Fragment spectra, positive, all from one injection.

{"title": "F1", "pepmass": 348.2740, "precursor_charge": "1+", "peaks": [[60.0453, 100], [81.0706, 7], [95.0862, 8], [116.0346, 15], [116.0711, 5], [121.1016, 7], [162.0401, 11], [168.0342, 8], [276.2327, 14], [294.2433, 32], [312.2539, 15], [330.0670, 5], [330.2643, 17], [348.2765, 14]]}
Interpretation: Composition C18H38NO5+; not identified further. It comes off at 632 s.
Fragment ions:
  348.2765 C18H38NO5+ (precursor)
  330.2643 C18H36NO4+ (H2O lost)
  312.2539 C18H34NO3+ (2 H2O lost)
  294.2433 C18H32NO2+ (3 H2O lost)
  276.2327 C18H30NO+ (H8O4 lost)
  121.1016 C9H13+
  116.0711 C5H10NO2+
  116.0346 C4H6NO3+
  95.0862 C7H11+
  81.0706 C6H9+
  60.0453 C2H6NO+

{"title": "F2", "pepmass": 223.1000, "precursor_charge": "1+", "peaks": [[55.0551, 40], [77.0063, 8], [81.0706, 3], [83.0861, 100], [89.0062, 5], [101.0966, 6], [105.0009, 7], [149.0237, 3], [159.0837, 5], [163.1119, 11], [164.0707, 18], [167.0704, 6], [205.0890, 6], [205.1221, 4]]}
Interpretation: Ion C9H19O4S+, likely [M+H]+ of C9H18O4S; structure open. It comes off at 632 s.
Fragment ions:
  205.0890 C9H17O3S+ (H2O lost)
  159.0837 C8H15OS+ (CH2O2 + H2O lost)
  105.0009 C3H5O2S+
  101.0966 C6H13O+
  89.0062 C3H5OS+
  83.0861 C6H11+
  77.0063 C2H5OS+
  55.0551 C4H7+

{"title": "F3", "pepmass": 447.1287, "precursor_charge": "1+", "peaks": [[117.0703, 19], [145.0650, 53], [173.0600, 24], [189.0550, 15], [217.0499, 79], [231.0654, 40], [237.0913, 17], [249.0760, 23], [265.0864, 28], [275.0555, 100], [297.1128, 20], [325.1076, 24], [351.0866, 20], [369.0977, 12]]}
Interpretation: Ion C22H23O10+, likely [M+H]+ of C22H22O10; structure open. It comes off at 635 s.
Possible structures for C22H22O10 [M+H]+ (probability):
  11% COc1cc(C2c3c(cc(OC)c(O)c3OC)C=C(C(=O)O)C2C(=O)O)cc(OC)c1O
  9% COc1cc(C=C2C(=O)OC(c3cc(OC)c(O)c(OC)c3)C2C(=O)O)cc(OC)c1O
  5% COC1=CC(=CC(C(=O)O)C(=Cc2cc(OC)c(O)c(OC)c2)C(=O)O)C=C(OC)C1=O
  75% something else
Fragment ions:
  369.0977 C20H17O7+ (C2H6O3 lost)
  351.0866 C20H15O6+ (C2H8O4 lost)
  325.1076 C19H17O5+
  297.1128 C18H17O4+
  275.0555 C14H11O6+
  265.0864 C17H13O3+
  249.0760 C13H13O5+
  237.0913 C16H13O2+
  231.0654 C13H11O4+
  217.0499 C12H9O4+
  189.0550 C11H9O3+
  173.0600 C11H9O2+
  145.0650 C10H9O+
  117.0703 C9H9+

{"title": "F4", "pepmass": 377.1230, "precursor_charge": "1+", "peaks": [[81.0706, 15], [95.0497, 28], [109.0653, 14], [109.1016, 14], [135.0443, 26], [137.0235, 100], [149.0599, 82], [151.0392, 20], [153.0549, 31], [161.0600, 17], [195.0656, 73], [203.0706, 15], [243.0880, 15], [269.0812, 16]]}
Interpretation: Ion C19H21O8+, likely [M+H]+ of C19H20O8; structure open. It comes off at 636 s.
Fragment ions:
  269.0812 C16H13O4+
  243.0880 C11H15O6+
  203.0706 C12H11O3+
  195.0656 C10H11O4+
  161.0600 C10H9O2+
  153.0549 C8H9O3+
  151.0392 C8H7O3+
  149.0599 C9H9O2+
  137.0235 C7H5O3+
  135.0443 C8H7O2+
  109.1016 C8H13+
  109.0653 C7H9O+
  95.0497 C6H7O+
  81.0706 C6H9+

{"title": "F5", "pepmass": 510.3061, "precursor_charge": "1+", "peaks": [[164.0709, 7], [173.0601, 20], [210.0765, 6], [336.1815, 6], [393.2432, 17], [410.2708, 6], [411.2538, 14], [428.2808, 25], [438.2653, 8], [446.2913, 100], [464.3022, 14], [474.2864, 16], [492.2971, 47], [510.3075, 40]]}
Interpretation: The ion is best explained as C27H44NO8+. It comes off at 638 s.
Fragment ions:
  510.3075 C27H44NO8+ (precursor)
  492.2971 C27H42NO7+ (H2O lost)
  474.2864 C27H40NO6+ (2 H2O lost)
  464.3022 C26H42NO6+ (CH2O2 lost)
  446.2913 C26H40NO5+ (CH2O2 + H2O lost)
  438.2653 C27H36NO4+ (H8O4 lost)
  428.2808 C26H38NO4+ (CH6O4 lost)
  411.2538 C26H35O4+ (CH9NO4 lost)
  410.2708 C26H36NO3+
  393.2432 C26H33O3+
  336.1815 C18H26NO5+
  210.0765 C10H12NO4+
  173.0601 C11H9O2+
  164.0709 C9H10NO2+

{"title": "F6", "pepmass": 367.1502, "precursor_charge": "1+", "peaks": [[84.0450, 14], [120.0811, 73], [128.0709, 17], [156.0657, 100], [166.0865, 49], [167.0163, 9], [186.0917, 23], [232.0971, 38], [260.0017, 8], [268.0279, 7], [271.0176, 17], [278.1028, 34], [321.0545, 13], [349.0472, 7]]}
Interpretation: Ion C17H23N2O7+, likely [M+H]+ of C17H22N2O7; structure open. It comes off at 638 s.
Possible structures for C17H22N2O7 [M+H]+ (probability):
  17% CC(NC(CCC(=O)NC(Cc1ccccc1)C(=O)O)C(=O)O)C(=O)O (in silico)
  83% something else
Fragment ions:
  278.1028 C14H16NO5+ (C3H7NO2 lost)
  232.0971 C13H14NO3+
  186.0917 C12H12NO+
  166.0865 C9H12NO2+
  156.0657 C7H10NO3+
  128.0709 C6H10NO2+
  120.0811 C8H10N+
  84.0450 C4H6NO+

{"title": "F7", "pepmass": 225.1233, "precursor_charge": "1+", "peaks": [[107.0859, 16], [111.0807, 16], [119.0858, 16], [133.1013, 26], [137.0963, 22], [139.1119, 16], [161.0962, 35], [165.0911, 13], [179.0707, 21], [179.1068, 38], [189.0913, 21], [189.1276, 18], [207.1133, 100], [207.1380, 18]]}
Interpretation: Ion formula probably C11H17N2O3+. It comes off at 639 s.
Fragment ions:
  207.1133 C11H15N2O2+ (H2O lost)
  179.0707 C10H11O3+ (CH6N2 lost)
  165.0911 C10H13O2+ (CH4N2O lost)
  139.1119 C9H15O+ (C2H2N2O2 lost)
  137.0963 C9H13O+ (C2H4N2O2 lost)
  133.1013 C10H13+ (CH4N2O3 lost)
  119.0858 C9H11+
  111.0807 C7H11O+
  107.0859 C8H11+

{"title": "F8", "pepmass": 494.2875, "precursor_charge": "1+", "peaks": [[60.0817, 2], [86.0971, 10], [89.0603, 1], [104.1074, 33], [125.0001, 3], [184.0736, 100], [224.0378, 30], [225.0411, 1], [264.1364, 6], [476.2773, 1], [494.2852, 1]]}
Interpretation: Composition C23H45NO8P+; not identified further. It comes off at 643 s.
Fragment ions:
  494.2852 C23H45NO8P+ (precursor)
  264.1364 C11H23NO4P+
  184.0736 C5H15NO4P+
  104.1074 C5H14NO+
  86.0971 C5H12N+

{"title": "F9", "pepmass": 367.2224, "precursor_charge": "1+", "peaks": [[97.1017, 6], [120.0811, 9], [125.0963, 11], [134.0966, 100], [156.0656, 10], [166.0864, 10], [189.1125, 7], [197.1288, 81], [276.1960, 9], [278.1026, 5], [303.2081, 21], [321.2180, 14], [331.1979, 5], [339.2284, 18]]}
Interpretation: Ion formula probably C19H31N2O5+. It comes off at 643 s.
Fragment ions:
  339.2284 C18H31N2O4+ (CO lost)
  321.2180 C18H29N2O3+ (CH2O2 lost)
  303.2081 C18H27N2O2+ (CH2O2 + H2O lost)
  276.1960 C17H26NO2+ (C2H5NO3 lost)
  197.1288 C10H17N2O2+
  189.1125 C9H17O4+
  166.0864 C9H12NO2+
  156.0656 C7H10NO3+
  134.0966 C9H12N+
  125.0963 C8H13O+
  120.0811 C8H10N+
  97.1017 C7H13+

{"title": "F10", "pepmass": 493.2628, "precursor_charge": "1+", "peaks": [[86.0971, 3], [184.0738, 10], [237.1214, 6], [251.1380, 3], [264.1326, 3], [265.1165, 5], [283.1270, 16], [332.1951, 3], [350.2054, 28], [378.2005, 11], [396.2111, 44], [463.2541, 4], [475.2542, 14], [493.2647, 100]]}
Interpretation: Ion C22H38N4NaO7+, likely [M+Na]+ of C22H38N4O7; structure open. It comes off at 651 s.
Fragment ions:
  493.2647 C22H38N4NaO7+ (precursor)
  475.2542 C22H36N4NaO6+ (H2O lost)
  463.2541 C21H36N4NaO6+ (CH2O lost)
  396.2111 C17H31N3NaO6+ (C5H7NO lost)
  378.2005 C17H29N3NaO5+
  350.2054 C16H29N3NaO4+
  332.1951 C16H27N3NaO3+
  264.1326 C11H19N3NaO3+
  251.1380 C11H20N2NaO3+
  184.0738 C10H11NNaO+
  86.0971 C5H12N+

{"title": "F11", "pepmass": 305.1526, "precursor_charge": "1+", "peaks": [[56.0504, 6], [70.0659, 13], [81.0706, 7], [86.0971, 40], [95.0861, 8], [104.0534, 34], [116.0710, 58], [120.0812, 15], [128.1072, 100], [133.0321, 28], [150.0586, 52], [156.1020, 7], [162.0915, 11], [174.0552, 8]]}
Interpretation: Ion C13H25N2O4S+, likely [M+H]+ of C13H24N2O4S; structure open. Class: Carboxylic acids and derivatives. It comes off at 654 s.
Fragment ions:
  162.0915 C10H12NO+
  156.1020 C8H14NO2+
  150.0586 C5H12NO2S+
  133.0321 C5H9O2S+
  128.1072 C7H14NO+
  120.0812 C8H10N+
  116.0710 C5H10NO2+
  104.0534 C4H10NS+
  95.0861 C7H11+
  86.0971 C5H12N+
  81.0706 C6H9+
  70.0659 C4H8N+
  56.0504 C3H6N+

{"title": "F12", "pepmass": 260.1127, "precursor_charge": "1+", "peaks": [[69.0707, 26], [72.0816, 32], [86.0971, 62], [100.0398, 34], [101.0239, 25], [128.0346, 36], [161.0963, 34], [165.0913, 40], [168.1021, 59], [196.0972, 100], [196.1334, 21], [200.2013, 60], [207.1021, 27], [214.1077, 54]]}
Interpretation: Ion C11H18NO6+, likely [M+H]+ of C11H17NO6; structure open. Class: Carboxylic acids and derivatives. It comes off at 658 s.
Possible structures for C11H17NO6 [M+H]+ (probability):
  13% CCC(C)C(NC(=O)C(=O)CCC(=O)O)C(=O)O (in silico)
  3% 2-[(4-carboxy-4-oxobutanoyl)amino]-3-methylpentanoic acid, CCC(C)C(NC(=O)CCC(=O)C(=O)O)C(=O)O (in silico)
  84% something else
Fragment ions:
  214.1077 C10H16NO4+ (CH2O2 lost)
  196.0972 C10H14NO3+ (CH2O2 + H2O lost)
  168.1021 C9H14NO2+ (C2H4O4 lost)
  165.0913 C10H13O2+ (CH5NO4 lost)
  128.0346 C5H6NO3+
  101.0239 C4H5O3+
  100.0398 C4H6NO2+
  86.0971 C5H12N+
  72.0816 C4H10N+
  69.0707 C5H9+

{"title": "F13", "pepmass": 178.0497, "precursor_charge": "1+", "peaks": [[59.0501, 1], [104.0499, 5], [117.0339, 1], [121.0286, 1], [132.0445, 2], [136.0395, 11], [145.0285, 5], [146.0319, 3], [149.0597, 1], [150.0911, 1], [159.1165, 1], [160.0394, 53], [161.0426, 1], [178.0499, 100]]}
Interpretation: Ion C9H8NO3+, likely [M+H]+ of C9H7NO3; structure open. It comes off at 665 s.
Fragment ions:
  178.0499 C9H8NO3+ (precursor)
  160.0394 C9H6NO2+ (H2O lost)
  136.0395 C7H6NO2+ (C2H2O lost)
  132.0445 C8H6NO+ (CH2O2 lost)
  104.0499 C7H6N+ (C2H2O3 lost)

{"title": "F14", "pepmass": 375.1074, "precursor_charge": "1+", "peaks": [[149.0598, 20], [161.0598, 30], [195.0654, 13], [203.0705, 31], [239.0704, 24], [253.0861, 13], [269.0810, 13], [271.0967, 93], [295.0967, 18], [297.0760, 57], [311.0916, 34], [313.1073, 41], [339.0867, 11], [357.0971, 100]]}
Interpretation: Ion C19H19O8+, likely [M+H]+ of C19H18O8; structure open. It comes off at 666 s.
Fragment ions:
  357.0971 C19H17O7+ (H2O lost)
  339.0867 C19H15O6+ (2 H2O lost)
  313.1073 C18H17O5+ (CH2O3 lost)
  311.0916 C18H15O5+ (CH2O2 + H2O lost)
  297.0760 C17H13O5+ (C2H6O3 lost)
  295.0967 C18H15O4+ (CH4O4 lost)
  271.0967 C16H15O4+
  269.0810 C16H13O4+
  253.0861 C16H13O3+
  239.0704 C15H11O3+
  203.0705 C12H11O3+
  195.0654 C10H11O4+
  161.0598 C10H9O2+
  149.0598 C9H9O2+

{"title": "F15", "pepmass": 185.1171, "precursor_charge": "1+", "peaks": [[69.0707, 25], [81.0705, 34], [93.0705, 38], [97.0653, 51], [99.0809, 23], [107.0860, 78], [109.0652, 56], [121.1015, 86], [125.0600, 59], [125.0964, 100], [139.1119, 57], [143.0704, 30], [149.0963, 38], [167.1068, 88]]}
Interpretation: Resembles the [M+H-H2O]+ spectrum of 3-hydroxy-4-decenoic acid (CCCCCC=CC(O)CC(=O)O, m/z 169.1223); the precursor differs by +O. That gives C10H17O3+. The link is tentative. It comes off at 675 s.
Fragment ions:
  167.1068 C10H15O2+ (H2O lost)
  149.0963 C10H13O+ (2 H2O lost)
  143.0704 C7H11O3+ (C3H6 lost)
  139.1119 C9H15O+ (CH2O2 lost)
  125.0964 C8H13O+ (C2H4O2 lost)
  125.0600 C7H9O2+ (C3H8O lost)
  109.0652 C7H9O+ (C3H8O2 lost)
  107.0860 C8H11+ (C2H6O3 lost)
  99.0809 C6H11O+ (C4H6O2 lost)
  97.0653 C6H9O+ (C4H8O2 lost)
  93.0705 C7H9+ (C3H8O3 lost)
  81.0705 C6H9+
  69.0707 C5H9+

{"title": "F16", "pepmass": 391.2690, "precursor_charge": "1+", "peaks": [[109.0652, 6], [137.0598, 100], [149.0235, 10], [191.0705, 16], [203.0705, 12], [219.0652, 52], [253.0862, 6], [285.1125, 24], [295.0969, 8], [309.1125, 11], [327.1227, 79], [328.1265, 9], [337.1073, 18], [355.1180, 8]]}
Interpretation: Not annotated. It comes off at 677 s.

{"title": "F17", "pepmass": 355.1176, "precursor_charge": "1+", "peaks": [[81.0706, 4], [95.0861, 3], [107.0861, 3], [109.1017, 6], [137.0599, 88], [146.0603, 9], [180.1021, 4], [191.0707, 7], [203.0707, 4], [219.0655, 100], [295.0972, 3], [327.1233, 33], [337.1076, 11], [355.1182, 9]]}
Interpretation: Composition C20H19O6+; not identified further. It comes off at 679 s.
Fragment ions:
  355.1182 C20H19O6+ (precursor)
  337.1076 C20H17O5+ (H2O lost)
  327.1233 C19H19O5+ (CO lost)
  219.0655 C12H11O4+
  191.0707 C11H11O3+
  137.0599 C8H9O2+
  109.1017 C8H13+

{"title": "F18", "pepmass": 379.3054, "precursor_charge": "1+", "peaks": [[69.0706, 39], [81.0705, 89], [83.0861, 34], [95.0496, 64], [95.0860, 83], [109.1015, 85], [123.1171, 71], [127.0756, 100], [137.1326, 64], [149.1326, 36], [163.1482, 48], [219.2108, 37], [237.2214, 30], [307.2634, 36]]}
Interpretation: Composition C20H43O6+; not identified further. Another ion of the same compound would help confirm this. It comes off at 695 s.
Fragment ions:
  307.2634 C20H35O2+ (H8O4 lost)
  163.1482 C12H19+
  149.1326 C11H17+
  137.1326 C10H17+
  127.0756 C7H11O2+
  123.1171 C9H15+
  109.1015 C8H13+
  95.0860 C7H11+
  95.0496 C6H7O+
  83.0861 C6H11+
  81.0705 C6H9+
  69.0706 C5H9+

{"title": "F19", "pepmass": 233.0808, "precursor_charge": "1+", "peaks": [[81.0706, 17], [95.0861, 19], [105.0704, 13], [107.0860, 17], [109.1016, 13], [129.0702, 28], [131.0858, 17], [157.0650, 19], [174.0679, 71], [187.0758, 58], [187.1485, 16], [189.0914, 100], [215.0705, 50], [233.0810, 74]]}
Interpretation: Composition C13H13O4+; not identified further. It comes off at 701 s.
Fragment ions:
  233.0810 C13H13O4+ (precursor)
  215.0705 C13H11O3+ (H2O lost)
  189.0914 C12H13O2+ (CO2 lost)
  187.0758 C12H11O2+ (CH2O2 lost)
  174.0679 C11H10O2+•
  157.0650 C11H9O+ (C2H4O3 lost)
  131.0858 C10H11+
  129.0702 C10H9+
  105.0704 C8H9+
  81.0706 C6H9+

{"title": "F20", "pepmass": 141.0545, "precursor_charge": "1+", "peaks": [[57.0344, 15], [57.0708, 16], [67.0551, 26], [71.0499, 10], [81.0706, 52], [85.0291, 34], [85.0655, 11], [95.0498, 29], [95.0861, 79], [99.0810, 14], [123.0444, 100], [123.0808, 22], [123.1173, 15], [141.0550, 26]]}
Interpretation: Composition C7H9O3+; not identified further. It comes off at 701 s.
Fragment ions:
  141.0550 C7H9O3+ (precursor)
  123.0444 C7H7O2+ (H2O lost)
  95.0498 C6H7O+ (CH2O2 lost)
  85.0655 C5H9O+ (C2O2 lost)
  85.0291 C4H5O2+ (C3H4O lost)
  71.0499 C4H7O+ (C3H2O2 lost)
  67.0551 C5H7+ (C2H2O3 lost)
  57.0708 C4H9+ (C3O3 lost)
  57.0344 C3H5O+ (C4H4O2 lost)

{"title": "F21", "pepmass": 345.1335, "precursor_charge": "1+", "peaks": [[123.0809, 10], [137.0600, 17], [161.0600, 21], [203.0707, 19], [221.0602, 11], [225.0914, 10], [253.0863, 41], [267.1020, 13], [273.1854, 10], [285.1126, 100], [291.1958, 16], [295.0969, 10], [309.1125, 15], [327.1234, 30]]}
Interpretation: Ion C19H21O6+, likely [M+H]+ of C19H20O6; structure open. It comes off at 707 s.
Fragment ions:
  327.1234 C19H19O5+ (H2O lost)
  309.1125 C19H17O4+ (2 H2O lost)
  295.0969 C18H15O4+ (CH6O2 lost)
  285.1126 C17H17O4+ (C2H4O2 lost)
  267.1020 C17H15O3+ (C2H6O3 lost)
  253.0863 C16H13O3+ (C3H8O3 lost)
  225.0914 C15H13O2+
  203.0707 C12H11O3+
  161.0600 C10H9O2+
  137.0600 C8H9O2+
  123.0809 C8H11O+

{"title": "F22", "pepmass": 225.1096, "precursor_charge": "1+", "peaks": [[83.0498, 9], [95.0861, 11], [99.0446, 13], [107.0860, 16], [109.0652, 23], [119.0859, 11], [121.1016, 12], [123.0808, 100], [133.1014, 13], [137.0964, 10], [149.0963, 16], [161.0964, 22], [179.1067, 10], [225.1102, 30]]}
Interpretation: Ion C10H18NaO4+, likely [M+Na]+ of C10H18O4; structure open. Another ion of the same compound would help confirm this. It comes off at 707 s.
Fragment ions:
  225.1102 C10H18NaO4+ (precursor)
  149.0963 C10H13O+ (H5NaO3 lost)
  137.0964 C9H13O+ (CH5NaO3 lost)
  133.1014 C10H13+ (H5NaO4 lost)
  123.0808 C8H11O+
  121.1016 C9H13+
  119.0859 C9H11+
  109.0652 C7H9O+
  107.0860 C8H11+
  99.0446 C5H7O2+
  95.0861 C7H11+
  83.0498 C5H7O+

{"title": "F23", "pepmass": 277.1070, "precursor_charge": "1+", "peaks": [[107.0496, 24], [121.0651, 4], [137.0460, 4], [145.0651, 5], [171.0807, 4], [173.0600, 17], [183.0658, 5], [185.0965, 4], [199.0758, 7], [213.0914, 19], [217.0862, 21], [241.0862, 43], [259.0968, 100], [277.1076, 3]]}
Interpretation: Ion C15H17O5+, likely [M+H]+ of C15H16O5; structure open. It comes off at 708 s.
Fragment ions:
  277.1076 C15H17O5+ (precursor)
  259.0968 C15H15O4+ (H2O lost)
  241.0862 C15H13O3+ (2 H2O lost)
  217.0862 C13H13O3+ (C2H4O2 lost)
  213.0914 C14H13O2+ (CH2O2 + H2O lost)
  199.0758 C13H11O2+ (C2H6O3 lost)
  183.0658 C9H11O4+ (C6H6O lost)
  173.0600 C11H9O2+
  171.0807 C12H11O+
  145.0651 C10H9O+
  107.0496 C7H7O+

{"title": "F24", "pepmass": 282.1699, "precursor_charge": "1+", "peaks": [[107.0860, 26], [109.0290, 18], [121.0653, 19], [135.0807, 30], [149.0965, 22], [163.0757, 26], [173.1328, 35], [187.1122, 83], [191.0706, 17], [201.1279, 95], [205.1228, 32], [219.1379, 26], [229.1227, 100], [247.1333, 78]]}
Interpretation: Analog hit: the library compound | C=CC(C)(O)CCC=C(C)C1CC=C(C)C(=O)O1 | [M+NH4]+ | delta +13.9793 | +O -H2. Ion C15H24NO4+, neutral C15H20O4. Treat the relationship as a lead only. It comes off at 717 s.
Fragment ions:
  247.1333 C15H19O3+ (H2O + NH3 lost)
  229.1227 C15H17O2+ (2 H2O + NH3 lost)
  219.1379 C14H19O2+ (CH5NO2 lost)
  201.1279 C14H17O+ (CH7NO3 lost)
  187.1122 C13H15O+ (C2H9NO3 lost)
  173.1328 C13H17+
  149.0965 C10H13O+
  135.0807 C9H11O+
  121.0653 C8H9O+
  109.0290 C6H5O2+
  107.0860 C8H11+

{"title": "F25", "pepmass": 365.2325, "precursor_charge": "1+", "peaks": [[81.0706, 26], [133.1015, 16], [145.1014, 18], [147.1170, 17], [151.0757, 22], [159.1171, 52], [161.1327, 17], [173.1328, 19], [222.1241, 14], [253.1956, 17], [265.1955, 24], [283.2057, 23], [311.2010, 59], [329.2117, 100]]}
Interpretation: Ion C21H33O5+, likely [M+H]+ of C21H32O5; structure open. Class: Steroids and steroid derivatives. It comes off at 719 s.
Possible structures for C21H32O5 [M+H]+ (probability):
  11% 3a,11b,21-Trihydroxy-20-oxo-5b-pregnan-18-al, CC12CCC(O)CC1CCC1C2C(O)CC2(C=O)C(C(=O)CO)CCC12
  4% Tetrahydrocortisone, CC12CCC(O)CC1CCC1C2C(=O)CC2(C)C1CCC2(O)C(=O)CO
  85% something else
Fragment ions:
  329.2117 C21H29O3+ (2 H2O lost)
  311.2010 C21H27O2+ (3 H2O lost)
  283.2057 C20H27O+ (CH6O4 lost)
  265.1955 C20H25+
  253.1956 C19H25+
  173.1328 C13H17+
  161.1327 C12H17+
  159.1171 C12H15+
  151.0757 C9H11O2+
  147.1170 C11H15+
  145.1014 C11H13+
  133.1015 C10H13+
  81.0706 C6H9+

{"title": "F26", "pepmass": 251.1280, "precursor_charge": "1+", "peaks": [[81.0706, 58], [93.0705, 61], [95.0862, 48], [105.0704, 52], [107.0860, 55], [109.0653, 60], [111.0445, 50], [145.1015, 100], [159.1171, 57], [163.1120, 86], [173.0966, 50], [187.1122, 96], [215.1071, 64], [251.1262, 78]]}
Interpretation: Level 3: related to the [M+H-H2O]+ ion of Dihydroartemisinin, CC1CCC2C(C)C(O)OC3OC4(C)CCC1C32OO4, with -CH4 (-16.0313 Da). That gives C14H19O4+. Treat the relationship as a lead only. It comes off at 721 s.
Fragment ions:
  251.1262 C14H19O4+ (precursor)
  215.1071 C14H15O2+ (2 H2O lost)
  187.1122 C13H15O+ (CH2O2 + H2O lost)
  173.0966 C12H13O+ (C2H6O3 lost)
  163.1120 C11H15O+ (C3H4O3 lost)
  145.1015 C11H13+
  109.0653 C7H9O+
  107.0860 C8H11+
  105.0704 C8H9+
  95.0862 C7H11+
  93.0705 C7H9+
  81.0706 C6H9+

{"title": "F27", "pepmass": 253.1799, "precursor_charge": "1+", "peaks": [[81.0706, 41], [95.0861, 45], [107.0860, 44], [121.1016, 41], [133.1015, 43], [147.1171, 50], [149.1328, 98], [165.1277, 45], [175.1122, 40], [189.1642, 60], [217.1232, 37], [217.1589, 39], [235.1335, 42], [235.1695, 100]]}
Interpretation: Level 3: related to the [M+H]+ ion of b-Caryophyllene oxide, C=C1CCC2OC2(C)CCC2C1CC2(C)C, with +O2 (+31.9898 Da). So [M+H]+ of C15H24O3. The formula is firmer than the structure. It comes off at 721 s.
Fragment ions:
  235.1695 C15H23O2+ (H2O lost)
  175.1122 C12H15O+ (C3H10O2 lost)
  165.1277 C11H17O+ (C4H8O2 lost)
  149.1328 C11H17+
  147.1171 C11H15+
  133.1015 C10H13+
  121.1016 C9H13+
  107.0860 C8H11+
  95.0861 C7H11+
  81.0706 C6H9+

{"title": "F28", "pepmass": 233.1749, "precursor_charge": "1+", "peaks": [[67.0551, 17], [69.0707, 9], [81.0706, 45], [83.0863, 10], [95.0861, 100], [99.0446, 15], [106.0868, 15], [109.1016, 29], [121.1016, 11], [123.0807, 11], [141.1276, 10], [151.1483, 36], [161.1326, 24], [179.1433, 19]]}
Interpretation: Ion C12H25O4+, likely [M+H]+ of C12H24O4; structure open. It comes off at 726 s.
Fragment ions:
  179.1433 C12H19O+ (3 H2O lost)
  161.1326 C12H17+ (H8O4 lost)
  151.1483 C11H19+ (CH6O4 lost)
  141.1276 C9H17O+ (C3H8O3 lost)
  123.0807 C8H11O+
  121.1016 C9H13+
  109.1016 C8H13+
  99.0446 C5H7O2+
  95.0861 C7H11+
  83.0863 C6H11+
  81.0706 C6H9+
  69.0707 C5H9+
  67.0551 C5H7+

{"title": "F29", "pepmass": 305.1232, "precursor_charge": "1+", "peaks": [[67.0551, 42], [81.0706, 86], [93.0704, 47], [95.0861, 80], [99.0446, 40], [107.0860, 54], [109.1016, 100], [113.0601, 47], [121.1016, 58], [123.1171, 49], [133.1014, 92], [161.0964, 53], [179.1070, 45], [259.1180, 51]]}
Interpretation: Ion C13H21O8+, likely [M+H]+ of C13H20O8; structure open. It comes off at 728 s.
Possible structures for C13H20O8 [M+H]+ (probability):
  16% nonane-1,1,9,9-tetracarboxylic acid, O=C(O)C(CCCCCCCC(C(=O)O)C(=O)O)C(=O)O
  15% nonane-1,1,1,9-tetracarboxylic acid, O=C(O)CCCCCCCCC(C(=O)O)(C(=O)O)C(=O)O
  69% something else
Fragment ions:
  259.1180 C12H19O6+ (CH2O2 lost)
  179.1070 C11H15O2+
  161.0964 C11H13O+
  133.1014 C10H13+
  123.1171 C9H15+
  121.1016 C9H13+
  113.0601 C6H9O2+
  109.1016 C8H13+
  107.0860 C8H11+
  99.0446 C5H7O2+
  95.0861 C7H11+
  93.0704 C7H9+
  81.0706 C6H9+
  67.0551 C5H7+

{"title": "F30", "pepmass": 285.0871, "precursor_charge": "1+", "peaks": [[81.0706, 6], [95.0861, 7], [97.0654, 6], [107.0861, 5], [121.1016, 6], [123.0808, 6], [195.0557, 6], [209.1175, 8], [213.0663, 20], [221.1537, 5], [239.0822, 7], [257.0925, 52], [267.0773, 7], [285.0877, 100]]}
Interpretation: Ion C15H13N2O4+, likely [M+H]+ of C15H12N2O4; structure open. It comes off at 733 s.
Fragment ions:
  285.0877 C15H13N2O4+ (precursor)
  267.0773 C15H11N2O3+ (H2O lost)
  257.0925 C14H13N2O3+ (CO lost)
  239.0822 C14H11N2O2+ (CH2O2 lost)
  213.0663 C12H9N2O2+ (C3H4O2 lost)
  195.0557 C12H7N2O+ (C3H6O3 lost)

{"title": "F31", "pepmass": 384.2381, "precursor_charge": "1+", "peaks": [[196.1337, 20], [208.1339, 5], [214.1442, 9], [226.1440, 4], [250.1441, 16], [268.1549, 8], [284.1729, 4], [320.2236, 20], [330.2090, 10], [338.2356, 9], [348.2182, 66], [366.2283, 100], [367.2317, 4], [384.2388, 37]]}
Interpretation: Ion C20H34NO6+, likely [M+H]+ of C20H33NO6; structure open. It comes off at 738 s.
Fragment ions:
  384.2388 C20H34NO6+ (precursor)
  366.2283 C20H32NO5+ (H2O lost)
  348.2182 C20H30NO4+ (2 H2O lost)
  338.2356 C19H32NO4+ (CH2O2 lost)
  330.2090 C20H28NO3+ (3 H2O lost)
  320.2236 C19H30NO3+ (CH2O2 + H2O lost)
  268.1549 C14H22NO4+
  250.1441 C14H20NO3+
  226.1440 C12H20NO3+
  214.1442 C11H20NO3+
  208.1339 C12H18NO2+
  196.1337 C11H18NO2+

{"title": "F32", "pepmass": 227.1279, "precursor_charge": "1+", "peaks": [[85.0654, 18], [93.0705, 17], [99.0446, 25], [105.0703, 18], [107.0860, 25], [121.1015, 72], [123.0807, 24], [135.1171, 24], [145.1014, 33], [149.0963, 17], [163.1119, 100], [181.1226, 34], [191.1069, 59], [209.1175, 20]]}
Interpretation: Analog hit: 3-[4-methyl-1-(2-methylpropanoyl)-3-oxocyclohexyl]butanoic acid | CC(C)C(=O)C1(C(C)CC(=O)O)CCC(C)C(=O)C1 | [M+H]+ | delta -42.0470 | -C3H6. So [M+H]+ of C12H18O4. The link is tentative. It comes off at 739 s.
Fragment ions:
  209.1175 C12H17O3+ (H2O lost)
  191.1069 C12H15O2+ (2 H2O lost)
  181.1226 C11H17O2+ (CH2O2 lost)
  163.1119 C11H15O+ (CH2O2 + H2O lost)
  149.0963 C10H13O+ (C2H6O3 lost)
  145.1014 C11H13+ (CH6O4 lost)
  135.1171 C10H15+ (C2H4O4 lost)
  123.0807 C8H11O+
  121.1015 C9H13+
  107.0860 C8H11+
  105.0703 C8H9+
  93.0705 C7H9+

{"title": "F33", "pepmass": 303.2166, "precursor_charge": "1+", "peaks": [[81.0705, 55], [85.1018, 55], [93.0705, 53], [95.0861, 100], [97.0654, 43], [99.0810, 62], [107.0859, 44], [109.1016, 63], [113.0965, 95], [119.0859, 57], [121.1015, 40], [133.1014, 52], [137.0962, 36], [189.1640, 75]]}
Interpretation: Ion C16H31O5+, likely [M+H]+ of C16H30O5; structure open. It comes off at 748 s.
Fragment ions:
  189.1640 C14H21+
  137.0962 C9H13O+
  133.1014 C10H13+
  121.1015 C9H13+
  119.0859 C9H11+
  113.0965 C7H13O+
  109.1016 C8H13+
  107.0859 C8H11+
  99.0810 C6H11O+
  97.0654 C6H9O+
  95.0861 C7H11+
  93.0705 C7H9+
  85.1018 C6H13+
  81.0705 C6H9+

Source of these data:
Sample origin: Mus musculus
Mass spectrometer: Q-Exactive
Study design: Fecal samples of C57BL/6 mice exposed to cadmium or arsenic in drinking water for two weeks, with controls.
Sample: time: 2 weeks exposure; strain: C57BL/6; material: feces; medium: drinking water; method: nanoLC Q-Exactive positive DDA
Data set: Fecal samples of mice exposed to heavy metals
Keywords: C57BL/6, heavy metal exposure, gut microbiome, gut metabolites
